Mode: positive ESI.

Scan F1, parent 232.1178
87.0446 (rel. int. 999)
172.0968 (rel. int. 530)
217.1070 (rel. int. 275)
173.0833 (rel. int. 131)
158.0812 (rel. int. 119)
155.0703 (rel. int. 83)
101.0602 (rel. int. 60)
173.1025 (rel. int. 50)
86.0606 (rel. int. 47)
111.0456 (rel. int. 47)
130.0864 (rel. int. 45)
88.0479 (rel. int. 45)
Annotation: C10H18NO5+; most likely C10H17NO5 as [M+H]+. No structure assigned. Likely class: Carboxylic acids and derivatives. Confidence 0.91. Retention 2.4 min.
Possible structures for C10H17NO5 [M+H]+ (probability): 2-[acetyl(2-acetyloxyethyl)amino]ethyl acetate, CC(=O)OCCN(CCOC(C)=O)C(C)=O, p=16% | none of these, p=84%
Assigned peaks: 172.0968 C8H14NO3+ (C2H4O2 lost) | 158.0812 C7H12NO3+ (C3H6O2 lost) | 155.0703 C8H11O3+ (C2H7NO2 lost) | 130.0864 C6H12NO2+ (C4H6O3 lost) | 101.0602 C5H9O2+ (C5H9NO3 lost) | 87.0446 C4H7O2+ (C6H11NO3 lost) | 86.0606 C4H8NO+ (C6H10O4 lost)

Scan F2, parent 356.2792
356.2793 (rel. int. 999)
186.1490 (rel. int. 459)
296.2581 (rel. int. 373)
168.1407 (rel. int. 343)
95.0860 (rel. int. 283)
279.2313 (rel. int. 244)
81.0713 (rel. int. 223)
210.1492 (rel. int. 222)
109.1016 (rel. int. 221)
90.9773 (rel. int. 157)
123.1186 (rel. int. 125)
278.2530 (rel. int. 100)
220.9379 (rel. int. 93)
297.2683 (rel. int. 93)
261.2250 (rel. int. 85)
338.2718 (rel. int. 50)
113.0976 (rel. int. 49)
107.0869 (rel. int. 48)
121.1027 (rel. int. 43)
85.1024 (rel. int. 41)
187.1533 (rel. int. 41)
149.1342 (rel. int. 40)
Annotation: The ion is C20H38NO4+. Confidence 0.98. Retention 5.0 min.
Assigned peaks: 356.2793 C20H38NO4+ (precursor) | 338.2718 C20H36NO3+ (H2O lost) | 296.2581 C18H34NO2+ (C2H4O2 lost) | 279.2313 C18H31O2+ (C2H7NO2 lost) | 210.1492 C12H20NO2+ (C8H18O2 lost) | 186.1490 C10H20NO2+ (C10H18O2 lost) | 109.1016 C8H13+ | 107.0869 C8H11+ | 95.0860 C7H11+ | 85.1024 C6H13+

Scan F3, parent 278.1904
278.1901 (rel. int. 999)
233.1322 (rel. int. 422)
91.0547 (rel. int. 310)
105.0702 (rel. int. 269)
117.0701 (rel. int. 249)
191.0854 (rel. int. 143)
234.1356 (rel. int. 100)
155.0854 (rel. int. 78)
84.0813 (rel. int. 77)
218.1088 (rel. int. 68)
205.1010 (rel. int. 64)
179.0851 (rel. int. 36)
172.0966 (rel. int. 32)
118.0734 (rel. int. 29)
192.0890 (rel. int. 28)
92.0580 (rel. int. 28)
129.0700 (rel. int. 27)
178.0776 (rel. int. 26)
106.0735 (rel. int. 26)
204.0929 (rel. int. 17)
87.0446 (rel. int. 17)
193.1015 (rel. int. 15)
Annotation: The ion is C20H24N+. Likely class: Dibenzocycloheptenes. Confidence 1.00. Retention 3.8 min.
Assigned peaks: 278.1901 C20H24N+ (precursor) | 233.1322 C18H17+ (C2H7N lost) | 218.1088 C17H14+• | 205.1010 C16H13+ (C4H11N lost) | 191.0854 C15H11+ (C5H13N lost) | 179.0851 C14H11+ (C6H13N lost) | 155.0854 C12H11+ (C8H13N lost) | 129.0700 C10H9+ (C10H15N lost) | 117.0701 C9H9+ (C11H15N lost) | 105.0702 C8H9+ (C12H15N lost) | 91.0547 C7H7+ (C13H17N lost) | 84.0813 C5H10N+ (C15H14 lost)

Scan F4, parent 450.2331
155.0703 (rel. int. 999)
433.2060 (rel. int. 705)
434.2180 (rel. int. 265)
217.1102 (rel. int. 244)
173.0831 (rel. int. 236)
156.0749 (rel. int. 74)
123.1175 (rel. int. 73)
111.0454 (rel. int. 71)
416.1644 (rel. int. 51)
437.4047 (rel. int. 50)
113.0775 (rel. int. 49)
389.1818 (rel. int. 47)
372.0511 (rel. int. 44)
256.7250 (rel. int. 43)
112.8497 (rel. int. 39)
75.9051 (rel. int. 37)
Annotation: The ion is C20H36NO10+. Likely class: Carboxylic acids and derivatives. Confidence 0.99. Retention 3.2 min.
Assigned peaks: 434.2180 C20H34O10+• | 433.2060 C20H33O10+ (NH3 lost) | 389.1818 C18H29O9+ (C2H7NO lost) | 217.1102 C13H15NO2+• | 173.0831 C11H11NO+• | 155.0703 C8H11O3+ | 123.1175 C9H15+ | 111.0454 C6H7O2+

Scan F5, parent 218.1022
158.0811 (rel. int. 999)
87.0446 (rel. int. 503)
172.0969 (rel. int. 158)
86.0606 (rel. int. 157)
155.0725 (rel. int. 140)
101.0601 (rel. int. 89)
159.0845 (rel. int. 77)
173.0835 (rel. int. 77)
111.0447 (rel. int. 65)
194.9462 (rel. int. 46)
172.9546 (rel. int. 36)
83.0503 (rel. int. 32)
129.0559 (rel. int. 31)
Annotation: C9H16NO5+; most likely C9H15NO5 as [M+H]+. No structure assigned. Likely class: Carboxylic acids and derivatives. Confidence 0.98. Retention 3.0 min.
Possible structures for C9H15NO5 [M+H]+ (probability): 2-[2-acetyloxyethyl(formyl)amino]ethyl acetate, CC(=O)OCCN(C=O)CCOC(C)=O, p=11% | none of these, p=89%
Assigned peaks: 172.0969 C8H14NO3+ (CH2O2 lost) | 158.0811 C7H12NO3+ (C2H4O2 lost) | 111.0447 C6H7O2+ (C3H9NO3 lost) | 101.0601 C5H9O2+ (C4H7NO3 lost) | 87.0446 C4H7O2+ (C5H9NO3 lost) | 86.0606 C4H8NO+ (C5H8O4 lost)

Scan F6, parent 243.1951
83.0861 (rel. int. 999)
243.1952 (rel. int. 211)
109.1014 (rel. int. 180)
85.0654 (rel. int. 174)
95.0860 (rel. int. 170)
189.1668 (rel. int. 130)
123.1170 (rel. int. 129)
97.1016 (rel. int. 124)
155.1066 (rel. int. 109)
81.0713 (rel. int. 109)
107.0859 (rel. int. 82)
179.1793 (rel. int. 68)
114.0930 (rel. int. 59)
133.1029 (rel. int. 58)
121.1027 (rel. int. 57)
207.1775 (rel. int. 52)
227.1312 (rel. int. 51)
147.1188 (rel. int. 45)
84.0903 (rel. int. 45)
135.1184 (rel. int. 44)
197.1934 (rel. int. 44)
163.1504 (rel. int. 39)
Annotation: C14H27O3+; most likely C14H26O3 as [M+H]+. No structure assigned. Confidence 0.92. Retention 4.9 min.
Assigned peaks: 243.1952 C14H27O3+ (precursor) | 179.1793 C13H23+ (CH2O2 + H2O lost) | 155.1066 C9H15O2+ (C5H12O lost) | 123.1170 C9H15+ (C5H12O3 lost) | 121.1027 C9H13+ (C5H14O3 lost) | 109.1014 C8H13+ (C6H14O3 lost) | 107.0859 C8H11+ (C6H16O3 lost) | 97.1016 C7H13+ (C7H14O3 lost) | 95.0860 C7H11+ (C7H16O3 lost) | 85.0654 C5H9O+ (C9H18O2 lost) | 83.0861 C6H11+ (C8H16O3 lost)

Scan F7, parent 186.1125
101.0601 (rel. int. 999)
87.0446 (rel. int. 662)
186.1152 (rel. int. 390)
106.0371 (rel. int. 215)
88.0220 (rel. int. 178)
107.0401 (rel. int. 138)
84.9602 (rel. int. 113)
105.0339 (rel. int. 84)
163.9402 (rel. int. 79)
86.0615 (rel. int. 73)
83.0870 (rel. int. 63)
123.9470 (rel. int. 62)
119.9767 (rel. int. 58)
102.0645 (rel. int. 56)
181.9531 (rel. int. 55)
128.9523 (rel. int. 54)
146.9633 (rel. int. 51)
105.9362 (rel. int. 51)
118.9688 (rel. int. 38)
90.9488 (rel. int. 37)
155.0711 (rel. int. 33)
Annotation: The ion is C9H16NO3+. Confidence 0.97. Retention 4.8 min.
Assigned peaks: 186.1152 C9H16NO3+ (precursor) | 105.0339 C7H5O+ (C2H11NO2 lost) | 101.0601 C5H9O2+ (C4H7NO lost) | 87.0446 C4H7O2+ (C5H9NO lost)

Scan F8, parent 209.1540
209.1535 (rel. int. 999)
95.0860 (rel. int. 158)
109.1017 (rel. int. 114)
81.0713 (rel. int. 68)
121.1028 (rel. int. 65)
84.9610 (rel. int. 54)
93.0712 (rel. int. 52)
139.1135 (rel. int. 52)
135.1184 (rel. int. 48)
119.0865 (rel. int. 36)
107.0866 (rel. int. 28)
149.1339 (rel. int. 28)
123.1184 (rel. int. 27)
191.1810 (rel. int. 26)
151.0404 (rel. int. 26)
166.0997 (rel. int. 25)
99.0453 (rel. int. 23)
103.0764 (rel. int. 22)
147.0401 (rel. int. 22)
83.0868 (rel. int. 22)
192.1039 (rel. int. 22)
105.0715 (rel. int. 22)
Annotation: The ion is C13H21O2+. Confidence 0.94. Retention 4.8 min.
Assigned peaks: 209.1535 C13H21O2+ (precursor) | 166.0997 C10H14O2+• | 149.1339 C11H17+ (C2H4O2 lost) | 119.0865 C9H11+ (C4H10O2 lost) | 109.1017 C8H13+ (C5H8O2 lost) | 107.0866 C8H11+ (C5H10O2 lost) | 103.0764 C5H11O2+ (C8H10 lost) | 99.0453 C5H7O2+ (C8H14 lost) | 95.0860 C7H11+ (C6H10O2 lost) | 93.0712 C7H9+ (C6H12O2 lost) | 83.0868 C6H11+ (C7H10O2 lost)

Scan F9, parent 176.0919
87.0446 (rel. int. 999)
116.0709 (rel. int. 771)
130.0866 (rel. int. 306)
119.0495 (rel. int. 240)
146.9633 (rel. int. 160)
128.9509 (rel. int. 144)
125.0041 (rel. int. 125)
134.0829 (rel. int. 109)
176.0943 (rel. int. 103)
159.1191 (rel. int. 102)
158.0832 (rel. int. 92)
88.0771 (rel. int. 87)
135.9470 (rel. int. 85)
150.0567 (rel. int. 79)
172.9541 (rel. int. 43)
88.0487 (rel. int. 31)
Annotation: C7H14NO4+; most likely C7H13NO4 as [M+H]+. No structure assigned. Likely class: Carboxylic acids and derivatives. Confidence 0.99. Retention 3.3 min.
Assigned peaks: 176.0943 C7H14NO4+ (precursor) | 130.0866 C6H12NO2+ (CH2O2 lost) | 116.0709 C5H10NO2+ (C2H4O2 lost) | 88.0771 C4H10NO+ (C3H4O3 lost) | 87.0446 C4H7O2+ (C3H7NO2 lost)

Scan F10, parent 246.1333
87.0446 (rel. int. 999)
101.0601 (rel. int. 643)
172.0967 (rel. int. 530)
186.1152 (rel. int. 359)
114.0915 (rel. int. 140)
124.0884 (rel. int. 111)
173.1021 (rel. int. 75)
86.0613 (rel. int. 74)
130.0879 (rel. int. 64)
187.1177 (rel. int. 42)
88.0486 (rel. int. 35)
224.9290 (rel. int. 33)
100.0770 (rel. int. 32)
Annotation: C11H20NO5+; most likely C11H19NO5 as [M+H]+. No structure assigned. Likely class: Carboxylic acids and derivatives. Confidence 0.91. Retention 3.0 min.
Possible structures for C11H19NO5 [M+H]+ (probability): CCC(=O)OCCN(CCOC(C)=O)C(C)=O (in silico), p=14% | CCC(=O)N(CCOC(C)=O)CCOC(C)=O (in silico), p=5% | none of these, p=81%
Assigned peaks: 172.0967 C8H14NO3+ (C3H6O2 lost) | 114.0915 C6H12NO+ (C5H8O4 lost) | 101.0601 C5H9O2+ (C6H11NO3 lost) | 87.0446 C4H7O2+ (C7H13NO3 lost) | 86.0613 C4H8NO+ (C7H12O4 lost)

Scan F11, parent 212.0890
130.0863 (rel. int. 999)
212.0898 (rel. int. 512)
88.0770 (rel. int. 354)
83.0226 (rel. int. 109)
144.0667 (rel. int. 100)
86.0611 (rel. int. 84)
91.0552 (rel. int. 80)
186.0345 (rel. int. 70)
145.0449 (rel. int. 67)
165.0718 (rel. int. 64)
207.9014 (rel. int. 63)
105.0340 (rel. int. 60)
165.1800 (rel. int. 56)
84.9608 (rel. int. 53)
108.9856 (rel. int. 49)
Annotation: C8H15NNaO4+; most likely C8H15NO4 as [M+Na]+. No structure assigned. Likely class: Carboxylic acids and derivatives. Confidence 0.91. Retention 2.3 min.
Possible structures for C8H15NO4 [M+Na]+ (probability): CC(=O)OCCN(CCO)C(C)=O (in silico), p=20% | 2-(2-acetyloxyethylamino)ethyl acetate, CC(=O)OCCNCCOC(C)=O, p=4% | none of these, p=76%
Assigned peaks: 212.0898 C8H15NNaO4+ (precursor) | 144.0667 C6H10NO3+ (C2H5NaO lost) | 130.0863 C6H12NO2+ (C2H3NaO2 lost) | 105.0340 C7H5O+ (CH10NNaO3 lost) | 91.0552 C7H7+ (CH8NNaO4 lost) | 88.0770 C4H10NO+ (C4H5NaO3 lost) | 86.0611 C4H8NO+ (C4H7NaO3 lost)

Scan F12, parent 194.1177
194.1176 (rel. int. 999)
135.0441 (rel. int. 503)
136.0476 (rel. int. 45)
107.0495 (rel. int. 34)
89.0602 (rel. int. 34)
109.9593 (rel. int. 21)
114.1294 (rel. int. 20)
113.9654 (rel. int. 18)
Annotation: The ion is C11H16NO2+. Confidence 0.99. Retention 2.4 min.
Assigned peaks: 194.1176 C11H16NO2+ (precursor) | 135.0441 C8H7O2+ (C3H9N lost) | 107.0495 C7H7O+ (C4H9NO lost)

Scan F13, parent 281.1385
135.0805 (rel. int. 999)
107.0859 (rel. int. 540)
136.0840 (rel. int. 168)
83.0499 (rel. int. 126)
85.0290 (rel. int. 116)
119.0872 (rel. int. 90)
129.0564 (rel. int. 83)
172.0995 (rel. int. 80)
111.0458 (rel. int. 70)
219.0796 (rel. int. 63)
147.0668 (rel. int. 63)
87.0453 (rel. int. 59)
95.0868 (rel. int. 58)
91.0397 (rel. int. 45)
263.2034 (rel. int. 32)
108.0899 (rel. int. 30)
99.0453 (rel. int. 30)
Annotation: The ion is C15H21O5+. Confidence 0.99. Retention 4.9 min.
Possible structures for C15H22O6 [M+H-H2O]+ (probability): Cc1ccc(C2OC(CO)C(O)C(C(O)CO)O2)cc1C, p=9% | Cc1ccc(C2OCC(O)C(C(O)C(O)CO)O2)c(C)c1, p=5% | none of these, p=86%
Assigned peaks: 147.0668 C6H11O4+ (C9H10O lost) | 135.0805 C9H11O+ (C6H10O4 lost) | 107.0859 C8H11+ (C7H10O5 lost) | 95.0868 C7H11+ (C8H10O5 lost) | 91.0397 C3H7O3+ (C12H14O2 lost) | 87.0453 C4H7O2+ (C11H14O3 lost) | 85.0290 C4H5O2+ (C11H16O3 lost) | 83.0499 C5H7O+ (C10H14O4 lost)

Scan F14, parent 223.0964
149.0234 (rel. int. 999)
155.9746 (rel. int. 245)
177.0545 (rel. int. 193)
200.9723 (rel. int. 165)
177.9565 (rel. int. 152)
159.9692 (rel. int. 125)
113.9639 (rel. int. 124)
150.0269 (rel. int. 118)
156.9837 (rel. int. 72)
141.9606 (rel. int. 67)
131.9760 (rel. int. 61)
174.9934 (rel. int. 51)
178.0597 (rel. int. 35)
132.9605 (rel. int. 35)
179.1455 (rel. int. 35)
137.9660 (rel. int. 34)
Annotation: Best structure, with high confidence: Diethyl phthalate, CCOC(=O)c1ccccc1C(=O)OCC (C12H14O4, [M+H]+). Likely class: Benzene and substituted derivatives. Confidence 0.94. Retention 4.4 min.
Possible structures for C12H14O4 [M+H]+ (probability): Diethyl phthalate, CCOC(=O)c1ccccc1C(=O)OCC, p=94% | none of these, p=6%
Assigned peaks: 177.0545 C10H9O3+ (C2H6O lost) | 149.0234 C8H5O3+ (C4H10O lost)

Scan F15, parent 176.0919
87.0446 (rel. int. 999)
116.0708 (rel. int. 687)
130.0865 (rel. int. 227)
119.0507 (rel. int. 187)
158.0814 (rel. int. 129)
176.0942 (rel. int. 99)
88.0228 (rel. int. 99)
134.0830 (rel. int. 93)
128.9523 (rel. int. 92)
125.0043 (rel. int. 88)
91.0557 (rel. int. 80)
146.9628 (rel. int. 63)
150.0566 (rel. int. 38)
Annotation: C7H14NO4+; most likely C7H13NO4 as [M+H]+. No structure assigned. Likely class: Carboxylic acids and derivatives. Confidence 0.99. Retention 3.7 min.
Assigned peaks: 176.0942 C7H14NO4+ (precursor) | 158.0814 C7H12NO3+ (H2O lost) | 130.0865 C6H12NO2+ (CH2O2 lost) | 116.0708 C5H10NO2+ (C2H4O2 lost) | 87.0446 C4H7O2+ (C3H7NO2 lost)

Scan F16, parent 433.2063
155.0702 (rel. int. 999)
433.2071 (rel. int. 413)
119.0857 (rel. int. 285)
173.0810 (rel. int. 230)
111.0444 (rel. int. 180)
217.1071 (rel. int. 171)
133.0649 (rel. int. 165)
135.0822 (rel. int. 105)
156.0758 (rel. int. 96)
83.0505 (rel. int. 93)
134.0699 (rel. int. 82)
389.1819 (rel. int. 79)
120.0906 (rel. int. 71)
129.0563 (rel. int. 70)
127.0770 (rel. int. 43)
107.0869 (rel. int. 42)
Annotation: C20H33O10+; most likely C20H32O10 as [M+H]+. No structure assigned. Likely class: Carboxylic acids and derivatives. Confidence 0.91. Retention 4.8 min.
Possible structures for C20H32O10 [M+H]+ (probability): 1,4,7,14,17,20-hexaoxacyclohexacosane-8,13,21,26-tetrone, O=C1CCCCC(=O)OCCOCCOC(=O)CCCCC(=O)OCCOCCO1, p=43% | none of these, p=57%
Assigned peaks: 433.2071 C20H33O10+ (precursor) | 389.1819 C18H29O9+ (C2H4O lost) | 217.1071 C10H17O5+ | 173.0810 C8H13O4+ | 155.0702 C8H11O3+ | 133.0649 C9H9O+ | 119.0857 C9H11+ | 111.0444 C6H7O2+ | 107.0869 C8H11+

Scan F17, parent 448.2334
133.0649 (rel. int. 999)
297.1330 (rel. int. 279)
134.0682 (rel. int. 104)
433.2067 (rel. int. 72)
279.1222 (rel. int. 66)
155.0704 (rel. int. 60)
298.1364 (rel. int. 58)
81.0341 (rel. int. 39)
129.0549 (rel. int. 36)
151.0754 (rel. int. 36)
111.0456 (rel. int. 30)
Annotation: C24H34NO7+; most likely C24H30O7 as [M+NH4]+. No structure assigned. Likely class: Benzene and substituted derivatives. Confidence 0.91. Retention 4.6 min.
Assigned peaks: 297.1330 C15H21O6+ (C9H13NO lost) | 279.1222 C15H19O5+ (C9H15NO2 lost) | 155.0704 C8H11O3+ | 133.0649 C9H9O+

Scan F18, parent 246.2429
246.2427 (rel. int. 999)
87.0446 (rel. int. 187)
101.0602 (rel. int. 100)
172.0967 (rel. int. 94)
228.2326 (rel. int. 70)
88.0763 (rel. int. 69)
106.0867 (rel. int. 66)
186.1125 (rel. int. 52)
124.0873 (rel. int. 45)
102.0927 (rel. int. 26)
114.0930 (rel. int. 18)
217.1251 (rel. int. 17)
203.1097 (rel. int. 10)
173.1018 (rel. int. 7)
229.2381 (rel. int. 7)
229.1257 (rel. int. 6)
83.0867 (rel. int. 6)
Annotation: The ion is C14H32NO2+. Likely class: Fatty Acyls. Confidence 0.97. Retention 3.7 min.
Assigned peaks: 246.2427 C14H32NO2+ (precursor) | 228.2326 C14H30NO+ (H2O lost) | 101.0602 C5H9O2+ (C9H23N lost) | 87.0446 C4H7O2+ (C10H25N lost)

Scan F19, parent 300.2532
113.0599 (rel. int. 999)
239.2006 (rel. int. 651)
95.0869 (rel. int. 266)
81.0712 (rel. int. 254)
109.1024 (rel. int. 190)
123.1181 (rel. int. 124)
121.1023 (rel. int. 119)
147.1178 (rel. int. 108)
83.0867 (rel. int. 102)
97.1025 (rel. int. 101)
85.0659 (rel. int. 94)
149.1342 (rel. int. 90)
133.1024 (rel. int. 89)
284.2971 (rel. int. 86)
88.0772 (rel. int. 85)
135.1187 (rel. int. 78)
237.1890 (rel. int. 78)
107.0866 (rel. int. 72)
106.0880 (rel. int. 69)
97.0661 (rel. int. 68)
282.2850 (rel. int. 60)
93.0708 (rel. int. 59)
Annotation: The ion is C17H34NO3+. Confidence 1.00. Retention 5.0 min.
Assigned peaks: 239.2006 C15H27O2+ (C2H7NO lost) | 147.1178 C11H15+ (C6H19NO3 lost) | 133.1024 C10H13+ (C7H21NO3 lost) | 123.1181 C9H15+ (C8H19NO3 lost) | 121.1023 C9H13+ (C8H21NO3 lost) | 113.0599 C6H9O2+ (C11H25NO lost) | 109.1024 C8H13+ (C9H21NO3 lost) | 107.0866 C8H11+ (C9H23NO3 lost) | 97.1025 C7H13+ | 97.0661 C6H9O+ | 93.0708 C7H9+ | 85.0659 C5H9O+ | 83.0867 C6H11+ | 81.0712 C6H9+

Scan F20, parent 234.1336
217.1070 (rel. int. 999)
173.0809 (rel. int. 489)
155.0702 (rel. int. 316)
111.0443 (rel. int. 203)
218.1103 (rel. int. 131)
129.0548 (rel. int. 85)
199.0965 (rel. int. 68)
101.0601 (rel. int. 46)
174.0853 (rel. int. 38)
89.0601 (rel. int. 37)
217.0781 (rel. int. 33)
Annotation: The ion is C10H20NO5+. Confidence 1.00. Retention 2.4 min.
Assigned peaks: 217.1070 C10H17O5+ (NH3 lost) | 199.0965 C10H15O4+ (H2O + NH3 lost) | 173.0809 C8H13O4+ (C2H7NO lost) | 155.0702 C8H11O3+ (C2H9NO2 lost) | 129.0548 C6H9O3+ (C4H11NO2 lost) | 111.0443 C6H7O2+ (C4H13NO3 lost) | 101.0601 C5H9O2+ (C5H11NO3 lost)

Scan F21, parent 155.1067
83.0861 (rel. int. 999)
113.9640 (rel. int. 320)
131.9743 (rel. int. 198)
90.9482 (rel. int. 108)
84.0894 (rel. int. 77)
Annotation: The ion is C9H15O2+. Confidence 0.97. Retention 4.9 min.
Possible structures for C9H14O2 [M+H]+ (probability): [(E)-hex-3-enyl] prop-2-enoate, C=CC(=O)OCCC=CCC, p=21% | none of these, p=79%
Assigned peaks: 83.0861 C6H11+ (C3H4O2 lost)

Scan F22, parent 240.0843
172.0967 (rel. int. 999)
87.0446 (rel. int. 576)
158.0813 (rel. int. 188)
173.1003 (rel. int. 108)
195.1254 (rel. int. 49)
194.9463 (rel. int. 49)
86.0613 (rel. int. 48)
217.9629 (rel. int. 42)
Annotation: C9H15NNaO5+; most likely C9H15NO5 as [M+Na]+. No structure assigned. Likely class: Carboxylic acids and derivatives. Another ion of the same compound would help confirm this. Confidence 0.92. Retention 2.7 min.
Assigned peaks: 172.0967 C8H14NO3+ (CHNaO2 lost) | 158.0813 C7H12NO3+ (C2H3NaO2 lost) | 87.0446 C4H7O2+ (C5H8NNaO3 lost) | 86.0613 C4H8NO+ (C5H7NaO4 lost)

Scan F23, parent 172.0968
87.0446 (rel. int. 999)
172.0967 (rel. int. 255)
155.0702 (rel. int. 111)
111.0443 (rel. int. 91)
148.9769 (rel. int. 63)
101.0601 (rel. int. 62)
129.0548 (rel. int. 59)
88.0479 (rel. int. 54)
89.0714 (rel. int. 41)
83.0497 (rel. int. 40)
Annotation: The ion is C8H14NO3+. Confidence 0.99. Retention 2.4 min.
Assigned peaks: 172.0967 C8H14NO3+ (precursor) | 155.0702 C8H11O3+ (NH3 lost) | 129.0548 C6H9O3+ (C2H5N lost) | 111.0443 C6H7O2+ (C2H7NO lost) | 101.0601 C5H9O2+ (C3H5NO lost) | 87.0446 C4H7O2+ (C4H7NO lost) | 83.0497 C5H7O+ (C3H7NO2 lost)

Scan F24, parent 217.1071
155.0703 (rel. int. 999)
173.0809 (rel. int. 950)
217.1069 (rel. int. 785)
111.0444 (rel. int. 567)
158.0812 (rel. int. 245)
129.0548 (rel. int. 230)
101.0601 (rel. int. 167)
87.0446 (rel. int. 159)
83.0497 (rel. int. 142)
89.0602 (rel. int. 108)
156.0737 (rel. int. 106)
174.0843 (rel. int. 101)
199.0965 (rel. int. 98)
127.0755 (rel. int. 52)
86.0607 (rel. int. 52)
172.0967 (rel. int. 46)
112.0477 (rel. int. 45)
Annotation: The ion is C10H17O5+. Confidence 0.99. Retention 2.3 min.
Assigned peaks: 217.1069 C10H17O5+ (precursor) | 199.0965 C10H15O4+ (H2O lost) | 173.0809 C8H13O4+ (C2H4O lost) | 155.0703 C8H11O3+ (C2H6O2 lost) | 129.0548 C6H9O3+ (C4H8O2 lost) | 127.0755 C7H11O2+ (C3H6O3 lost) | 111.0444 C6H7O2+ (C4H10O3 lost) | 101.0601 C5H9O2+ (C5H8O3 lost) | 89.0602 C4H9O2+ (C6H8O3 lost) | 87.0446 C4H7O2+ (C6H10O3 lost) | 83.0497 C5H7O+ (C5H10O4 lost)

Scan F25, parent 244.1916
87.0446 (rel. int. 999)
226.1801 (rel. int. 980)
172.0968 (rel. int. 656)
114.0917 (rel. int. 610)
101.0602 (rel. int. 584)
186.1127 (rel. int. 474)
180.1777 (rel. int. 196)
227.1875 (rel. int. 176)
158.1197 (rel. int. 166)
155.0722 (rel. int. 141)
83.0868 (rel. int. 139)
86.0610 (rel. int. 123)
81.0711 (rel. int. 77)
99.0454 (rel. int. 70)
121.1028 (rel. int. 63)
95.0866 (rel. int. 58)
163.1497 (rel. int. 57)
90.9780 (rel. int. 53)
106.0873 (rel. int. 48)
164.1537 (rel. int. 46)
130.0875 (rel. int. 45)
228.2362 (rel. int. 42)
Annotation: The ion is C13H26NO3+. Confidence 0.99. Retention 3.8 min.
Assigned peaks: 226.1801 C13H24NO2+ (H2O lost) | 186.1127 C9H16NO3+ (C4H10 lost) | 172.0968 C8H14NO3+ (C5H12 lost) | 163.1497 C12H19+ (CH7NO3 lost) | 130.0875 C6H12NO2+ (C7H14O lost) | 114.0917 C6H12NO+ (C7H14O2 lost) | 106.0873 C4H12NO2+ (C9H14O lost) | 101.0602 C5H9O2+ (C8H17NO lost) | 99.0454 C5H7O2+ (C8H19NO lost) | 95.0866 C7H11+ (C6H15NO3 lost) | 87.0446 C4H7O2+ (C9H19NO lost) | 86.0610 C4H8NO+ (C9H18O2 lost) | 83.0868 C6H11+ (C7H15NO3 lost) | 81.0711 C6H9+ (C7H17NO3 lost)

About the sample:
Instrument: Q-Exactive
Run type: blank
Method: Q-Exactive LC-MS/MS
Study: 3D-Maize I
Repository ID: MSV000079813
